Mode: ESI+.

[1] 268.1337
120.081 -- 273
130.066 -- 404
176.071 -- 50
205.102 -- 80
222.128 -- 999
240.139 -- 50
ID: Likely formula C17H17NO2 ([M+H]+, ion C17H18NO2+). (p = 0.75). Observed at 1057 s.
Peak formulas, by exact mass: 120.081 C8H10N+; 130.066 C9H8N+; 176.071 C10H10NO2+ (loss of C7H8); 205.102 C16H13+ (loss of CH5NO2); 222.128 C16H16N+ (loss of CH2O2); 240.139 C16H18NO+ (loss of CO)
Ranked candidates for C17H17NO2 [M+H]+: 2-(1,3-dihydroisoindol-2-yl)-3-phenylpropanoic acid, O=C(O)C(Cc1ccccc1)N1Cc2ccccc2C1 17%; 1-benzyl-1,2,3,4-tetrahydroisoquinoline-3-carboxylic acid, O=C(O)C1Cc2ccccc2C(Cc2ccccc2)N1 6%; O=C(O)C(Cc1ccccc1)NC=Cc1ccccc1 (in silico) 3%; other 74%

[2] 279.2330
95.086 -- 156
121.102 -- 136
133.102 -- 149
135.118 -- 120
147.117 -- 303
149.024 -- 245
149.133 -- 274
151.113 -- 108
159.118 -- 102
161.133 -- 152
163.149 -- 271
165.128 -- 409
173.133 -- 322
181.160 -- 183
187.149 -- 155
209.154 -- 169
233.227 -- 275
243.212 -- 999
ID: Composition C18H31O2+; not identified further. (p = 1.00). Observed at 1149 s.
Peak formulas, by exact mass: 95.086 C7H11+; 121.102 C9H13+; 133.102 C10H13+; 135.118 C10H15+; 147.117 C11H15+; 149.133 C11H17+; 151.113 C10H15O+; 161.133 C12H17+; 163.149 C12H19+; 165.128 C11H17O+; 181.160 C12H21O+ (loss of C6H10O); 209.154 C13H21O2+ (loss of C5H10); 233.227 C17H29+ (loss of CH2O2); 243.212 C18H27+ (loss of 2 H2O)

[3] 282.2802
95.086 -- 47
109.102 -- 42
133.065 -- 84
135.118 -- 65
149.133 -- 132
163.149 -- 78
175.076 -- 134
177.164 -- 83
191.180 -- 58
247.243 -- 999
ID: Composition C18H36NO+; not identified further. (p = 1.00). Observed at 1795 s.
Peak formulas, by exact mass: 95.086 C7H11+; 109.102 C8H13+; 135.118 C10H15+; 149.133 C11H17+; 247.243 C18H31+ (loss of H2O + NH3)

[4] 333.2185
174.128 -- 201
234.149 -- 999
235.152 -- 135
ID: Likely formula C19H28N2O3 ([M+H]+, ion C19H29N2O3+). Class: Carboxylic acids and derivatives. (p = 0.95). Observed at 1003 s.
Peak formulas, by exact mass: 174.128 C12H16N+; 234.149 C14H20NO2+ (loss of C5H9NO)
Ranked candidates for C19H28N2O3 [M+H]+: CC(C)CC(NC(Cc1ccccc1)C(=O)N1CCCC1)C(=O)O (in silico) 13%; other 87%

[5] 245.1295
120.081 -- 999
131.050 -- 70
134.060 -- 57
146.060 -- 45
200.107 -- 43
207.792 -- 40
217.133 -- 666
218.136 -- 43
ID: [M+H]+ of C14H16N2O2: cyclo(L-Phe-D-Pro), O=C1NC(Cc2ccccc2)C(=O)N2CCCC12, or an isomer much like it. (p = 0.93). Observed at 504 s.
Peak formulas, by exact mass: 120.081 C8H10N+; 131.050 C9H7O+; 134.060 C8H8NO+; 146.060 C9H8NO+ (loss of C5H9NO); 200.107 C13H14NO+ (loss of CH3NO); 217.133 C13H17N2O+ (loss of CO)
Ranked candidates for C14H16N2O2 [M+H]+: cyclo(L-Phe-D-Pro), O=C1NC(Cc2ccccc2)C(=O)N2CCCC12 93%; other 7%

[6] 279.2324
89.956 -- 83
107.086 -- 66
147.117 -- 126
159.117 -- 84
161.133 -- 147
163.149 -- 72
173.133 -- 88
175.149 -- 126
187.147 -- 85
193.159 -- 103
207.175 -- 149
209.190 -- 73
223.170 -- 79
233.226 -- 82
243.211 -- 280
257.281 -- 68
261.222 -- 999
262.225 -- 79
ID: Composition C18H31O2+; not identified further. (p = 1.00). Observed at 856 s.
Peak formulas, by exact mass: 107.086 C8H11+; 147.117 C11H15+; 161.133 C12H17+; 163.149 C12H19+; 175.149 C13H19+; 193.159 C13H21O+ (loss of C5H10O); 207.175 C14H23O+ (loss of C4H8O); 209.190 C14H25O+ (loss of C4H6O); 223.170 C14H23O2+ (loss of C4H8); 233.226 C17H29+ (loss of CH2O2); 243.211 C18H27+ (loss of 2 H2O); 261.222 C18H29O+ (loss of H2O)

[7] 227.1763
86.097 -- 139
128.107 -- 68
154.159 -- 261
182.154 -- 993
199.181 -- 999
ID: Likely formula C12H22N2O2 ([M+H]+, ion C12H23N2O2+). (p = 0.99). Observed at 610 s.
Peak formulas, by exact mass: 86.097 C5H12N+; 128.107 C7H14NO+ (loss of C5H9NO); 154.159 C10H20N+ (loss of C2H3NO2); 182.154 C11H20NO+ (loss of CH3NO); 199.181 C11H23N2O+ (loss of CO)
Ranked candidates for C12H22N2O2 [M+H]+: Cyclo(L-leucyl-leucyl), CC(C)CC1NC(=O)C(CC(C)C)NC1=O 28%; Cyclo-(Leu-Ile), CCC(C)C1N=C(O)C(CC(C)C)N=C1O 14%; cyclo(L-isoleucyl-isoleucyl), CCC(C)C1NC(=O)C(C(C)CC)NC1=O 7%; other 51%

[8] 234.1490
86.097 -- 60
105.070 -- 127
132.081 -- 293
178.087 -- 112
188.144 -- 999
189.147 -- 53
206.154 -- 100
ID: Composition C14H20NO2+; not identified further. (p = 0.99). Observed at 1077 s.
Peak formulas, by exact mass: 86.097 C5H12N+; 105.070 C8H9+; 132.081 C9H10N+; 178.087 C10H12NO2+ (loss of C4H8); 188.144 C13H18N+ (loss of CH2O2); 206.154 C13H20NO+ (loss of CO)

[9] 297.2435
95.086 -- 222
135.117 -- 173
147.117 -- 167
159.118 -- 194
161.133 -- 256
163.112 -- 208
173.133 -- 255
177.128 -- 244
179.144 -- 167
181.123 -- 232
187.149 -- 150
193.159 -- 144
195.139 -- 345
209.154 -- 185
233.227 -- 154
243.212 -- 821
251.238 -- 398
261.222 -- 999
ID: Composition C18H33O3+; not identified further. (p = 1.00). Observed at 1492 s.
Peak formulas, by exact mass: 95.086 C7H11+; 135.117 C10H15+; 147.117 C11H15+; 159.118 C12H15+; 161.133 C12H17+; 163.112 C11H15O+; 179.144 C12H19O+; 181.123 C11H17O2+; 193.159 C13H21O+; 195.139 C12H19O2+; 209.154 C13H21O2+ (loss of C5H12O); 233.227 C17H29+ (loss of CH2O2 + H2O); 243.212 C18H27+ (loss of 3 H2O); 251.238 C17H31O+ (loss of CH2O2); 261.222 C18H29O+ (loss of 2 H2O)

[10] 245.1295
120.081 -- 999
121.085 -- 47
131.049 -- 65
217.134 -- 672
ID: [M+H]+ of C14H16N2O2: cyclo(L-Phe-D-Pro), O=C1NC(Cc2ccccc2)C(=O)N2CCCC12, or an isomer much like it. (p = 0.95). Observed at 456 s.
Peak formulas, by exact mass: 120.081 C8H10N+; 131.049 C9H7O+; 217.134 C13H17N2O+ (loss of CO)
Ranked candidates for C14H16N2O2 [M+H]+: cyclo(L-Phe-D-Pro), O=C1NC(Cc2ccccc2)C(=O)N2CCCC12 95%; other 5%

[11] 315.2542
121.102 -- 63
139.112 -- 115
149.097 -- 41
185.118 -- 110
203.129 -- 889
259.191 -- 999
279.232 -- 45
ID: Level 2: Dibutyl sebacate | C18H34O4 | [M+H]+ | C(CCCCCCCC(=O)OCCCC)C(=O)OCCCC. Observed at 1784 s.
Peak formulas, by exact mass: 121.102 C9H13+; 139.112 C9H15O+; 149.097 C10H13O+; 185.118 C10H17O3+; 203.129 C10H19O4+; 259.191 C14H27O4+ from *OC(=O)CCCCCCCCC(=O)OCCCC

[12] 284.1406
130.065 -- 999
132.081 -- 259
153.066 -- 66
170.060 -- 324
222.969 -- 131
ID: [M+H]+ of C16H17N3O2: cyclo(L-Trp-L-Pro), O=C1NC(Cc2c[nH]c3ccccc23)C(=O)N2CCCC12, or an isomer much like it. Class: Carboxylic acids and derivatives. (p = 0.93). Observed at 506 s.
Peak formulas, by exact mass: 130.065 C9H8N+; 132.081 C9H10N+; 153.066 C7H9N2O2+; 170.060 C11H8NO+
Ranked candidates for C16H17N3O2 [M+H]+: cyclo(L-Trp-L-Pro), O=C1NC(Cc2c[nH]c3ccccc23)C(=O)N2CCCC12 93%; other 7%

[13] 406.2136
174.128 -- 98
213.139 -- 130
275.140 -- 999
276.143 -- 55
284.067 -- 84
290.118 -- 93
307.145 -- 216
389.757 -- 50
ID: Likely formula C24H27N3O3 ([M+H]+, ion C24H28N3O3+). (p = 0.92). Observed at 884 s.
Peak formulas, by exact mass: 174.128 C12H16N+; 213.139 C14H17N2+; 275.140 C15H19N2O3+; 290.118 C19H16NO2+; 307.145 C19H19N2O2+ (loss of C5H9NO)
Ranked candidates for C24H27N3O3 [M+H]+: CC(C)C(NC(=O)C1Cc2c([nH]c3ccccc23)C(Cc2ccccc2)N1)C(=O)O (in silico) 16%; CC(C)C1NC(C(=O)NC(Cc2ccccc2)C(=O)O)Cc2c1[nH]c1ccccc21 (in silico) 3%; other 81%

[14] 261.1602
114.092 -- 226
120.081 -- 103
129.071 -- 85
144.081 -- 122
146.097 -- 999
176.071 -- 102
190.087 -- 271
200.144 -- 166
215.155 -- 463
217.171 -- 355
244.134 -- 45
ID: Formula only (level 4): ion C15H21N2O2+; adduct uncertain. Observed at 745 s.
Peak formulas, by exact mass: 114.092 C6H12NO+; 120.081 C8H10N+; 129.071 C10H9+; 144.081 C10H10N+; 146.097 C10H12N+; 176.071 C10H10NO2+ (loss of C5H11N); 190.087 C11H12NO2+ (loss of C4H9N); 200.144 C14H18N+ (loss of CH3NO2); 215.155 C14H19N2+ (loss of CH2O2); 217.171 C14H21N2+ (loss of CO2); 244.134 C15H18NO2+ (loss of NH3)

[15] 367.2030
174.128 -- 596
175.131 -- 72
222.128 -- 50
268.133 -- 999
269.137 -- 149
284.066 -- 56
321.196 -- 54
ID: Likely formula C22H26N2O3 ([M+H]+, ion C22H27N2O3+). (p = 0.98). Observed at 1010 s.
Peak formulas, by exact mass: 174.128 C12H16N+; 222.128 C16H16N+; 268.133 C17H18NO2+ (loss of C5H9NO); 321.196 C21H25N2O+ (loss of CH2O2)
Ranked candidates for C22H26N2O3 [M+H]+: O=C(O)C(Cc1ccccc1)NC(Cc1ccccc1)C(=O)N1CCCC1 (in silico) 11%; CC(C)C(N)C(=O)N1Cc2ccccc2CC1C(=O)OCc1ccccc1 5%; other 84%

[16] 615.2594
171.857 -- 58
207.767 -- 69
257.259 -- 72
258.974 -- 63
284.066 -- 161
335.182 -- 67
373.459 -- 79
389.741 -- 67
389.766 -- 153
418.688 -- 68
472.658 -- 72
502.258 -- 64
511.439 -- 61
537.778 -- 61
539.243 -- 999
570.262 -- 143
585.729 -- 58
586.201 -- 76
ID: No annotation. Observed at 2036 s.

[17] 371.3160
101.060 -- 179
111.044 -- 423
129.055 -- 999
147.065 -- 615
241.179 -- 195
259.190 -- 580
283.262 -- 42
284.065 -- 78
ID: [M+H]+ of C22H42O4. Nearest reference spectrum Di(2-ethylhexyl) adipate, CCCCC(CC)COC(=O)CCCCC(=O)OCC(CC)CCCC; the fit is partial, so an isomer is as likely. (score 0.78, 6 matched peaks). Observed at 2074 s.
Peak formulas, by exact mass: 101.060 C5H9O2+; 111.044 C6H7O2+; 129.055 C6H9O3+; 147.065 C6H11O4+; 241.179 C14H25O3+; 259.190 C14H27O4+

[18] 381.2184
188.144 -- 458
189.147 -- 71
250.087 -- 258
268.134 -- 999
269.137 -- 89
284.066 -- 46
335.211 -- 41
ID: Likely formula C23H28N2O3 ([M+H]+, ion C23H29N2O3+). (p = 0.91). Observed at 1093 s.
Peak formulas, by exact mass: 188.144 C13H18N+; 250.087 C16H12NO2+; 268.134 C17H18NO2+; 335.211 C22H27N2O+ (loss of CH2O2)

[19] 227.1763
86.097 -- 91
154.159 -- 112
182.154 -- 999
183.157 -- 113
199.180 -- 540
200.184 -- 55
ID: Likely formula C12H22N2O2 ([M+H]+, ion C12H23N2O2+). (p = 0.98). Observed at 632 s.
Peak formulas, by exact mass: 86.097 C5H12N+; 154.159 C10H20N+ (loss of C2H3NO2); 182.154 C11H20NO+ (loss of CH3NO); 199.180 C11H23N2O+ (loss of CO)
Ranked candidates for C12H22N2O2 [M+H]+: Cyclo(L-leucyl-leucyl), CC(C)CC1NC(=O)C(CC(C)C)NC1=O 28%; Cyclo-(Leu-Ile), CCC(C)C1N=C(O)C(CC(C)C)N=C1O 14%; cyclo(L-isoleucyl-isoleucyl), CCC(C)C1NC(=O)C(C(C)CC)NC1=O 7%; other 51%

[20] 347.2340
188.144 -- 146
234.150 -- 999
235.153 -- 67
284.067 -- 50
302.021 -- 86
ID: Likely formula C20H30N2O3 ([M+H]+, ion C20H31N2O3+). (p = 0.96). Observed at 1167 s.
Peak formulas, by exact mass: 188.144 C13H18N+; 234.150 C14H20NO2+
Ranked candidates for C20H30N2O3 [M+H]+: CC(C)CC(NC(Cc1ccccc1)C(=O)N1CCCCC1)C(=O)O (in silico) 11%; other 89%

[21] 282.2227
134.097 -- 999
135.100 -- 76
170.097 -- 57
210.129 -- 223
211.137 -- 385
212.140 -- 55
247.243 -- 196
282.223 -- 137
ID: Likely formula C20H27N ([M+H]+, ion C20H28N+). (p = 0.98). Observed at 1834 s.
Peak formulas, by exact mass: 134.097 C9H12N+; 170.097 C12H12N+; 210.129 C15H16N+ (loss of C5H12); 211.137 C15H17N+•; 282.223 C20H28N+ precursor
Ranked candidates for C20H27N [M+H]+: N-phenyl-4-(2,4,4-trimethylpentan-2-yl)aniline, CC(C)(C)CC(C)(C)c1ccc(Nc2ccccc2)cc1 32%; DBDPA, CC(C)(C)c1ccc(Nc2ccc(C(C)(C)C)cc2)cc1 4%; other 64%

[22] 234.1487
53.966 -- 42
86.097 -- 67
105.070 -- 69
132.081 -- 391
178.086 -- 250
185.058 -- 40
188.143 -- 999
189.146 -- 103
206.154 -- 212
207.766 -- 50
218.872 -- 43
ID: Composition C14H20NO2+; not identified further. Possibly formed in the source. (p = 0.99). Observed at 1004 s.
Peak formulas, by exact mass: 86.097 C5H12N+; 105.070 C8H9+; 132.081 C9H10N+; 178.086 C10H12NO2+ (loss of C4H8); 188.143 C13H18N+ (loss of CH2O2); 206.154 C13H20NO+ (loss of CO)

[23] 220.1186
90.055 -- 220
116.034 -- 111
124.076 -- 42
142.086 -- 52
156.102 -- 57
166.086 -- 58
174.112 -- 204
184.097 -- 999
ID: pantothenic acid, C9H17NO5, [M+H]+, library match (level 2). SMILES CC(C)(CO)C(O)C(=O)NCCC(=O)O. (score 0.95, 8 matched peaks). Observed at 136 s.
Peak formulas, by exact mass: 90.055 C3H8NO2+; 116.034 C4H6NO3+ from *C(=O)NCCC(=O)O; 156.102 C8H14NO2+ (loss of CH2O2 + H2O); 166.086 C9H12NO2+ (loss of 3 H2O); 174.112 C8H16NO3+ (loss of CH2O2); 184.097 C9H14NO3+ (loss of 2 H2O)

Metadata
Organism listed for the study: Actinobacteria
Preparation in this study: Bacterial isolates cultured, extracted, and analysed by LC-MS on a Thermo Exactive mass spectrometer with Dionex UltiMate 3000 U-HPLC.
Study design: Actinobacteria isolated from ancient polar environments were cultured and their extracts profiled by LC-MS to assess specialized metabolite potential. Each isolate has two runs, and the study compares metabolite profiles across isolates and taxa.
Dataset: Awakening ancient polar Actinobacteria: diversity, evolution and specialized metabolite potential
